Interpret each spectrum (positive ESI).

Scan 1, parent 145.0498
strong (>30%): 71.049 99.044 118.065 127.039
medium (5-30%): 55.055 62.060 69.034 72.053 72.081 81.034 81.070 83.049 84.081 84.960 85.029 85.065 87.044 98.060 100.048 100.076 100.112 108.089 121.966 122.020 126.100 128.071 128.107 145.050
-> Ion formula C6H9O4+; adduct and structure open. Eluted at 1.1 min.
Peak assignments: 55.055 = C4H7+ loss of C2H2O4; 69.034 = C4H5O+ loss of C2H4O3; 71.049 = C4H7O+ loss of C2H2O3; 81.034 = C5H5O+ loss of CH2O2 + H2O; 83.049 = C5H7O+ loss of CH2O3; 85.029 = C4H5O2+ loss of C2H4O2; 87.044 = C4H7O2+ loss of C2H2O2; 99.044 = C5H7O2+ loss of CH2O2; 127.039 = C6H7O3+ loss of H2O; 145.050 = precursor

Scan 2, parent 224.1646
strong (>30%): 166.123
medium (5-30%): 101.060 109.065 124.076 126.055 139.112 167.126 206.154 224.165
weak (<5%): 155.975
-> Ion formula C13H22NO2+; adduct and structure open. Eluted at 1.1 min.
Peak assignments: 101.060 = C5H9O2+; 109.065 = C7H9O+; 124.076 = C7H10NO+; 126.055 = C6H8NO2+ loss of C7H14; 139.112 = C9H15O+ loss of C4H7NO; 166.123 = C10H16NO+ loss of C3H6O; 206.154 = C13H20NO+ loss of H2O; 224.165 = precursor

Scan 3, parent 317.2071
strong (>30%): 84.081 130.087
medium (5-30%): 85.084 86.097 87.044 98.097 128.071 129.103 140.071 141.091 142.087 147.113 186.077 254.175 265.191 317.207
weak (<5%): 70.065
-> Ion C15H29N2O5+, likely [M+H]+ of C15H28N2O5; structure open. Class: Carboxylic acids and derivatives. Eluted at 1.2 min.
Peak assignments: 70.065 = C4H8N+; 84.081 = C5H10N+; 86.097 = C5H12N+; 87.044 = C4H7O2+; 98.097 = C6H12N+; 128.071 = C6H10NO2+; 129.103 = C6H13N2O+; 130.087 = C6H12NO2+; 140.071 = C7H10NO2+; 141.091 = C8H13O2+; 142.087 = C7H12NO2+; 147.113 = C6H15N2O2+; 186.077 = C8H12NO4+; 254.175 = C14H24NO3+ loss of CH5NO2; 317.207 = precursor
Ranked candidates for C15H28N2O5 [M+H]+: 9-[[(5S)-5-amino-5-carboxypentyl]amino]-9-oxononanoic acid, NC(CCCCNC(=O)CCCCCCCC(=O)O)C(=O)O (13%); 9-[[(1S)-5-amino-1-carboxypentyl]amino]-9-oxononanoic acid, NCCCCC(NC(=O)CCCCCCCC(=O)O)C(=O)O (in silico) (4%); other (83%)

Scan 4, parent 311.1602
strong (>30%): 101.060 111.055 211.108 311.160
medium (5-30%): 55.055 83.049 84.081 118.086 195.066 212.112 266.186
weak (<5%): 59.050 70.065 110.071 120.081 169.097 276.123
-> Ion C15H23N2O5+; neutral C15H22N2O5, RDBE 6; structure open. Eluted at 1.2 min.
Peak assignments: 55.055 = C4H7+; 59.050 = C3H7O+; 70.065 = C4H8N+; 83.049 = C5H7O+; 84.081 = C5H10N+; 101.060 = C5H9O2+; 111.055 = C5H7N2O+; 118.086 = C5H12NO2+; 120.081 = C8H10N+; 169.097 = C8H13N2O2+; 195.066 = C10H11O4+; 211.108 = C10H15N2O3+; 276.123 = C15H18NO4+ loss of H2O + NH3; 311.160 = precursor

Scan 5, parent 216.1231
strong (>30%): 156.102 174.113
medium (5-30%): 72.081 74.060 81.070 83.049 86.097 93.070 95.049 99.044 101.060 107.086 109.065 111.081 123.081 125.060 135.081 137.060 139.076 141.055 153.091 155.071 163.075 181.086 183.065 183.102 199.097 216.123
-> Ion formula C10H18NO4+; adduct and structure open. Eluted at 1.2 min.
Peak assignments: 72.081 = C4H10N+; 74.060 = C3H8NO+; 81.070 = C6H9+; 83.049 = C5H7O+; 86.097 = C5H12N+; 93.070 = C7H9+; 95.049 = C6H7O+; 99.044 = C5H7O2+; 101.060 = C5H9O2+; 107.086 = C8H11+; 109.065 = C7H9O+; 111.081 = C7H11O+; 123.081 = C8H11O+ loss of C2H7NO3; 125.060 = C7H9O2+ loss of C3H9NO2; 135.081 = C9H11O+ loss of CH7NO3; 137.060 = C8H9O2+ loss of C2H9NO2; 139.076 = C8H11O2+ loss of C2H7NO2; 141.055 = C7H9O3+ loss of C3H9NO; 153.091 = C9H13O2+ loss of CH5NO2; 155.071 = C8H11O3+ loss of C2H7NO; 156.102 = C8H14NO2+ loss of C2H4O2; 163.075 = C10H11O2+ loss of 2 H2O + NH3; 174.113 = C8H16NO3+ loss of C2H2O; 181.086 = C10H13O3+ loss of H2O + NH3; 199.097 = C10H15O4+ loss of NH3; 216.123 = precursor

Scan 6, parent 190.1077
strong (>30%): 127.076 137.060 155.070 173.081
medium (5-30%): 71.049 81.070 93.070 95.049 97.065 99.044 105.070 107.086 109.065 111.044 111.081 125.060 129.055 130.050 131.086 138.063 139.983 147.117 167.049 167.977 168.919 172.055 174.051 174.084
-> Ion formula C8H16NO4+; adduct and structure open. Eluted at 1.2 min.
Peak assignments: 71.049 = C4H7O+; 81.070 = C6H9+; 93.070 = C7H9+ loss of CH7NO4; 95.049 = C6H7O+ loss of C2H9NO3; 97.065 = C6H9O+ loss of C2H7NO3; 99.044 = C5H7O2+ loss of C3H9NO2; 109.065 = C7H9O+ loss of CH7NO3; 111.044 = C6H7O2+ loss of C2H9NO2; 111.081 = C7H11O+ loss of CH5NO3; 125.060 = C7H9O2+ loss of CH7NO2; 127.076 = C7H11O2+ loss of CH5NO2; 129.055 = C6H9O3+ loss of C2H7NO; 137.060 = C8H9O2+ loss of 2 H2O + NH3; 155.070 = C8H11O3+ loss of H2O + NH3; 173.081 = C8H13O4+ loss of NH3

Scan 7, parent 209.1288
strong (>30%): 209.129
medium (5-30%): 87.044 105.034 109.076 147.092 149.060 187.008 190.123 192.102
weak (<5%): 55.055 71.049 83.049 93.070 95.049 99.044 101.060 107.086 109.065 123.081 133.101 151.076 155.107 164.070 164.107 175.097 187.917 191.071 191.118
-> Ion formula C11H17N2O2+; adduct and structure open. Eluted at 1.3 min.
Peak assignments: 55.055 = C4H7+; 71.049 = C4H7O+; 83.049 = C5H7O+; 87.044 = C4H7O2+; 93.070 = C7H9+; 95.049 = C6H7O+; 99.044 = C5H7O2+; 101.060 = C5H9O2+; 105.034 = C7H5O+; 107.086 = C8H11+; 109.065 = C7H9O+; 109.076 = C6H9N2+; 123.081 = C8H11O+ loss of C3H6N2O; 133.101 = C10H13+ loss of CH4N2O2; 147.092 = C9H11N2+ loss of C2H6O2; 149.060 = C9H9O2+ loss of C2H8N2; 151.076 = C9H11O2+ loss of C2H6N2; 155.107 = C9H15O2+ loss of C2H2N2; 164.070 = C9H10NO2+ loss of C2H7N; 164.107 = C10H14NO+ loss of CH3NO; 191.118 = C11H15N2O+ loss of H2O; 192.102 = C11H14NO2+ loss of NH3; 209.129 = precursor

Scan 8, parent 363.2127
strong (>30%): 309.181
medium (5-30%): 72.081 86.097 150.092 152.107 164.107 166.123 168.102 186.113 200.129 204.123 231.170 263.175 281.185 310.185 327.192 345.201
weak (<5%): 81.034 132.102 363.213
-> Ion C16H31N2O7+, likely [M+H]+ of C16H30N2O7; structure open. Eluted at 1.3 min.
Peak assignments: 72.081 = C4H10N+; 81.034 = C5H5O+; 86.097 = C5H12N+; 132.102 = C6H14NO2+; 150.092 = C9H12NO+; 152.107 = C9H14NO+; 164.107 = C10H14NO+; 166.123 = C10H16NO+; 168.102 = C9H14NO2+; 186.113 = C9H16NO3+; 200.129 = C10H18NO3+; 204.123 = C9H18NO4+; 231.170 = C11H23N2O3+; 263.175 = C15H23N2O2+; 281.185 = C15H25N2O3+ loss of CH6O4; 309.181 = C16H25N2O4+ loss of 3 H2O; 327.192 = C16H27N2O5+ loss of 2 H2O; 345.201 = C16H29N2O6+ loss of H2O; 363.213 = precursor

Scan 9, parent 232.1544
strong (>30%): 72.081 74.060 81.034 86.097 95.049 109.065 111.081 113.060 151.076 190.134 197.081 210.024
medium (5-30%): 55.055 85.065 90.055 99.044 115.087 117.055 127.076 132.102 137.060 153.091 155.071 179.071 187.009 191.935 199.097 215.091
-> Ion formula C11H22NO4+; adduct and structure open. Eluted at 1.3 min.
Peak assignments: 55.055 = C4H7+; 72.081 = C4H10N+; 74.060 = C3H8NO+; 81.034 = C5H5O+; 85.065 = C5H9O+; 86.097 = C5H12N+; 90.055 = C3H8NO2+; 95.049 = C6H7O+; 99.044 = C5H7O2+; 109.065 = C7H9O+; 111.081 = C7H11O+; 113.060 = C6H9O2+; 117.055 = C5H9O3+; 127.076 = C7H11O2+; 132.102 = C6H14NO2+; 137.060 = C8H9O2+ loss of C3H13NO2; 151.076 = C9H11O2+ loss of C2H11NO2; 153.091 = C9H13O2+ loss of C2H9NO2; 155.071 = C8H11O3+ loss of C3H11NO

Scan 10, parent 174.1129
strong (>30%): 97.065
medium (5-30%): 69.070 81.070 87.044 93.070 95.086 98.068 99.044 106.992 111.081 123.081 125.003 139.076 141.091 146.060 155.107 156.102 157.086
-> Ion C8H16NO3+, likely [M+NH4]+ of C8H12O3; structure open. Eluted at 1.3 min.
Peak assignments: 69.070 = C5H9+; 81.070 = C6H9+ loss of C2H7NO3; 87.044 = C4H7O2+ loss of C4H9NO; 93.070 = C7H9+ loss of CH7NO3; 95.086 = C7H11+ loss of CH5NO3; 97.065 = C6H9O+ loss of C2H7NO2; 99.044 = C5H7O2+ loss of C3H9NO; 111.081 = C7H11O+ loss of CH5NO2; 139.076 = C8H11O2+ loss of H2O + NH3; 156.102 = C8H14NO2+ loss of H2O; 157.086 = C8H13O3+ loss of NH3

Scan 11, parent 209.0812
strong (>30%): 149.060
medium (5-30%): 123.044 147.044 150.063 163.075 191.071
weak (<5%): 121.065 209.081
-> Ion formula C11H13O4+; adduct and structure open. Eluted at 1.3 min.
Peak assignments: 121.065 = C8H9O+ loss of C3H4O3; 123.044 = C7H7O2+ loss of C4H6O2; 147.044 = C9H7O2+ loss of C2H6O2; 149.060 = C9H9O2+ loss of C2H4O2; 163.075 = C10H11O2+ loss of CH2O2; 191.071 = C11H11O3+ loss of H2O; 209.081 = precursor

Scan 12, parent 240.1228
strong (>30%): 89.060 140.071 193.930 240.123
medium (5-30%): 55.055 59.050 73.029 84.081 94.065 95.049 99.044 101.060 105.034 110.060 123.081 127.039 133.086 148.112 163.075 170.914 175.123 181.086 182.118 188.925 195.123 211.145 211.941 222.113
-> Ion formula C12H18NO4+; adduct and structure open. Eluted at 1.3 min.
Peak assignments: 55.055 = C4H7+; 59.050 = C3H7O+; 73.029 = C3H5O2+; 84.081 = C5H10N+; 89.060 = C4H9O2+; 94.065 = C6H8N+; 95.049 = C6H7O+; 99.044 = C5H7O2+; 101.060 = C5H9O2+; 105.034 = C7H5O+; 110.060 = C6H8NO+; 123.081 = C8H11O+; 127.039 = C6H7O3+; 133.086 = C6H13O3+; 140.071 = C7H10NO2+; 148.112 = C10H14N+ loss of C2H4O4; 163.075 = C10H11O2+ loss of C2H7NO2; 181.086 = C10H13O3+ loss of C2H5NO; 182.118 = C10H16NO2+ loss of C2H2O2; 222.113 = C12H16NO3+ loss of H2O; 240.123 = precursor

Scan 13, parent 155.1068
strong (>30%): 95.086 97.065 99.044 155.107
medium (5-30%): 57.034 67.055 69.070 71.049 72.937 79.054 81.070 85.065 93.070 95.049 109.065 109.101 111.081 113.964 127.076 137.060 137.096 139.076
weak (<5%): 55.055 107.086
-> Ion formula C9H15O2+; adduct and structure open. Eluted at 1.3 min.
Peak assignments: 55.055 = C4H7+; 57.034 = C3H5O+ loss of C6H10O; 67.055 = C5H7+ loss of C4H8O2; 69.070 = C5H9+ loss of C4H6O2; 71.049 = C4H7O+ loss of C5H8O; 79.054 = C6H7+ loss of C3H8O2; 81.070 = C6H9+ loss of C3H6O2; 85.065 = C5H9O+ loss of C4H6O; 93.070 = C7H9+ loss of C2H6O2; 95.049 = C6H7O+ loss of C3H8O; 95.086 = C7H11+ loss of C2H4O2; 97.065 = C6H9O+ loss of C3H6O; 99.044 = C5H7O2+ loss of C4H8; 107.086 = C8H11+ loss of CH4O2; 109.065 = C7H9O+ loss of C2H6O; 109.101 = C8H13+ loss of CH2O2; 111.081 = C7H11O+ loss of C2H4O; 127.076 = C7H11O2+ loss of C2H4; 137.096 = C9H13O+ loss of H2O; 139.076 = C8H11O2+ loss of CH4; 155.107 = precursor

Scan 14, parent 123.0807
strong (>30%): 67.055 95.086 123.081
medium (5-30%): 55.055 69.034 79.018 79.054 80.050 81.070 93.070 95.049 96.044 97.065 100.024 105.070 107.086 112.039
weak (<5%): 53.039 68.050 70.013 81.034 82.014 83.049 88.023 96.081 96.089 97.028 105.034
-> Ion formula C8H11O+; adduct and structure open. Eluted at 1.3 min.
Peak assignments: 53.039 = C4H5+ loss of C4H6O; 55.055 = C4H7+ loss of C4H4O; 67.055 = C5H7+ loss of C3H4O; 69.034 = C4H5O+ loss of C4H6; 79.018 = C5H3O+ loss of C3H8; 79.054 = C6H7+ loss of C2H4O; 81.034 = C5H5O+ loss of C3H6; 81.070 = C6H9+ loss of C2H2O; 83.049 = C5H7O+ loss of C3H4; 93.070 = C7H9+ loss of CH2O; 95.049 = C6H7O+ loss of C2H4; 95.086 = C7H11+ loss of CO; 97.065 = C6H9O+ loss of C2H2; 105.070 = C8H9+ loss of H2O; 123.081 = precursor

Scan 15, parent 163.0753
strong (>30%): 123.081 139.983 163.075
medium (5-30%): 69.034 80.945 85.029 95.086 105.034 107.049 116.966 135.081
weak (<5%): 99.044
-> Ion formula C10H11O2+; adduct and structure open. Eluted at 1.4 min.
Peak assignments: 69.034 = C4H5O+ loss of C6H6O; 85.029 = C4H5O2+ loss of C6H6; 99.044 = C5H7O2+ loss of C5H4; 105.034 = C7H5O+ loss of C3H6O; 107.049 = C7H7O+ loss of C3H4O; 135.081 = C9H11O+ loss of CO; 163.075 = precursor

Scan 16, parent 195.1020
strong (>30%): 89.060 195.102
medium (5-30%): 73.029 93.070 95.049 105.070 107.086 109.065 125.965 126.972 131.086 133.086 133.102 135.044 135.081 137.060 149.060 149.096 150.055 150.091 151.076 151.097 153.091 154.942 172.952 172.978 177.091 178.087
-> Ion formula C11H15O3+; adduct and structure open. Eluted at 1.4 min.
Peak assignments: 73.029 = C3H5O2+; 93.070 = C7H9+; 95.049 = C6H7O+; 105.070 = C8H9+ loss of C3H6O3; 107.086 = C8H11+ loss of C3H4O3; 109.065 = C7H9O+ loss of C4H6O2; 131.086 = C10H11+ loss of CH2O2 + H2O; 133.102 = C10H13+ loss of CH2O3; 135.044 = C8H7O2+ loss of C3H8O; 135.081 = C9H11O+ loss of C2H4O2; 137.060 = C8H9O2+ loss of C3H6O; 149.060 = C9H9O2+ loss of C2H6O; 149.096 = C10H13O+ loss of CH2O2; 151.076 = C9H11O2+ loss of C2H4O; 153.091 = C9H13O2+ loss of C2H2O; 177.091 = C11H13O2+ loss of H2O; 195.102 = precursor

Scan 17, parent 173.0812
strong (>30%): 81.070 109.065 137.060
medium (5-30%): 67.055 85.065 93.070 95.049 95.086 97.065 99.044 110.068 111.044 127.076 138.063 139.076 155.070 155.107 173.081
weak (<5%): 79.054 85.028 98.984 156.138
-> Ion formula C8H13O4+; adduct and structure open. Eluted at 1.4 min.
Peak assignments: 67.055 = C5H7+; 79.054 = C6H7+ loss of C2H6O4; 81.070 = C6H9+ loss of C2H4O4; 85.028 = C4H5O2+ loss of C4H8O2; 85.065 = C5H9O+ loss of C3H4O3; 93.070 = C7H9+ loss of CH4O4; 95.049 = C6H7O+ loss of C2H6O3; 95.086 = C7H11+ loss of CH2O4; 97.065 = C6H9O+ loss of C2H4O3; 99.044 = C5H7O2+ loss of C3H6O2; 109.065 = C7H9O+ loss of CH2O2 + H2O; 111.044 = C6H7O2+ loss of C2H6O2; 127.076 = C7H11O2+ loss of CH2O2; 137.060 = C8H9O2+ loss of 2 H2O; 155.070 = C8H11O3+ loss of H2O; 173.081 = precursor

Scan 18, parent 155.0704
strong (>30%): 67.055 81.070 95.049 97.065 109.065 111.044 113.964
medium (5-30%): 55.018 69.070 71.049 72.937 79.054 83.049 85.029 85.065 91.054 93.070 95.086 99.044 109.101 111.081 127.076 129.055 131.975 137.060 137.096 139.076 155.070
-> Ion formula C8H11O3+; adduct and structure open. Eluted at 1.4 min.
Peak assignments: 55.018 = C3H3O+; 67.055 = C5H7+ loss of C3H4O3; 69.070 = C5H9+ loss of C3H2O3; 71.049 = C4H7O+ loss of C4H4O2; 79.054 = C6H7+ loss of C2H4O3; 81.070 = C6H9+ loss of C2H2O3; 83.049 = C5H7O+ loss of C3H4O2; 85.029 = C4H5O2+ loss of C4H6O; 85.065 = C5H9O+ loss of C3H2O2; 91.054 = C7H7+ loss of CH2O2 + H2O; 93.070 = C7H9+ loss of CH2O3; 95.049 = C6H7O+ loss of C2H4O2; 97.065 = C6H9O+ loss of C2H2O2; 99.044 = C5H7O2+ loss of C3H4O; 109.065 = C7H9O+ loss of CH2O2; 111.044 = C6H7O2+ loss of C2H4O; 111.081 = C7H11O+ loss of CO2; 127.076 = C7H11O2+ loss of CO; 129.055 = C6H9O3+ loss of C2H2; 137.060 = C8H9O2+ loss of H2O; 155.070 = precursor

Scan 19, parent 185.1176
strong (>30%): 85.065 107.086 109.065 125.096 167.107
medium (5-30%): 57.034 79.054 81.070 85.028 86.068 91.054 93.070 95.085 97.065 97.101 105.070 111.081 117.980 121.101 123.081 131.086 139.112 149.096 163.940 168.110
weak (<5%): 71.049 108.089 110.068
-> Ion formula C10H17O3+; adduct and structure open. Eluted at 1.4 min.
Peak assignments: 57.034 = C3H5O+; 71.049 = C4H7O+; 79.054 = C6H7+; 81.070 = C6H9+; 85.028 = C4H5O2+; 85.065 = C5H9O+; 91.054 = C7H7+ loss of C3H10O3; 93.070 = C7H9+ loss of C3H8O3; 95.085 = C7H11+ loss of C3H6O3; 97.065 = C6H9O+ loss of C4H8O2; 97.101 = C7H13+ loss of C3H4O3; 105.070 = C8H9+ loss of C2H8O3; 107.086 = C8H11+ loss of C2H6O3; 109.065 = C7H9O+ loss of C3H8O2; 111.081 = C7H11O+ loss of C3H6O2; 121.101 = C9H13+ loss of CH2O2 + H2O; 123.081 = C8H11O+ loss of C2H6O2; 125.096 = C8H13O+ loss of C2H4O2; 131.086 = C10H11+ loss of 3 H2O; 139.112 = C9H15O+ loss of CH2O2; 149.096 = C10H13O+ loss of 2 H2O; 167.107 = C10H15O2+ loss of H2O

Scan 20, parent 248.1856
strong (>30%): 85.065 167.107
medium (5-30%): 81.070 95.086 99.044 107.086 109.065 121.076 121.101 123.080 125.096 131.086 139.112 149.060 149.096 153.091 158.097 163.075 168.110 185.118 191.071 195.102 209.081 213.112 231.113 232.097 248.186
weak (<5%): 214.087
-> Ion C12H26NO4+, likely [M+NH4]+ of C12H22O4; structure open. Eluted at 1.4 min.
Peak assignments: 81.070 = C6H9+; 85.065 = C5H9O+; 95.086 = C7H11+; 99.044 = C5H7O2+; 107.086 = C8H11+; 109.065 = C7H9O+; 121.101 = C9H13+; 123.080 = C8H11O+; 125.096 = C8H13O+; 131.086 = C10H11+; 139.112 = C9H15O+; 149.096 = C10H13O+ loss of C2H13NO3; 153.091 = C9H13O2+ loss of C3H13NO2; 167.107 = C10H15O2+ loss of C2H11NO2; 185.118 = C10H17O3+ loss of C2H9NO; 248.186 = precursor

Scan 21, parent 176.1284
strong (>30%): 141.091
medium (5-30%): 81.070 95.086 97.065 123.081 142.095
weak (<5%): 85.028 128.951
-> Ion C8H18NO3+, likely [M+NH4]+ of C8H14O3; structure open. Eluted at 1.5 min.
Peak assignments: 81.070 = C6H9+ loss of C2H9NO3; 85.028 = C4H5O2+ loss of C4H13NO; 95.086 = C7H11+ loss of CH7NO3; 97.065 = C6H9O+ loss of C2H9NO2; 123.081 = C8H11O+ loss of 2 H2O + NH3; 141.091 = C8H13O2+ loss of H2O + NH3

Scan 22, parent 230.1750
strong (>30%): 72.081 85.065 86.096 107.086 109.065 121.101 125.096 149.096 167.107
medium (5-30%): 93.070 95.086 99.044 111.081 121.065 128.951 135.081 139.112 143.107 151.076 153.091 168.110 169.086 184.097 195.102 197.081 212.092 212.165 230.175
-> Ion formula C12H24NO3+; adduct and structure open. Eluted at 1.5 min.
Peak assignments: 85.065 = C5H9O+; 93.070 = C7H9+; 95.086 = C7H11+; 99.044 = C5H7O2+; 107.086 = C8H11+; 109.065 = C7H9O+; 111.081 = C7H11O+; 121.065 = C8H9O+; 121.101 = C9H13+; 125.096 = C8H13O+; 135.081 = C9H11O+ loss of C3H13NO2; 139.112 = C9H15O+ loss of C3H9NO2; 143.107 = C8H15O2+ loss of C4H9NO; 149.096 = C10H13O+ loss of C2H11NO2; 153.091 = C9H13O2+ loss of C3H11NO; 167.107 = C10H15O2+ loss of C2H9NO; 212.165 = C12H22NO2+ loss of H2O; 230.175 = precursor

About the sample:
Sample origin: Homo sapiens
Instrument: Q Exactive
Study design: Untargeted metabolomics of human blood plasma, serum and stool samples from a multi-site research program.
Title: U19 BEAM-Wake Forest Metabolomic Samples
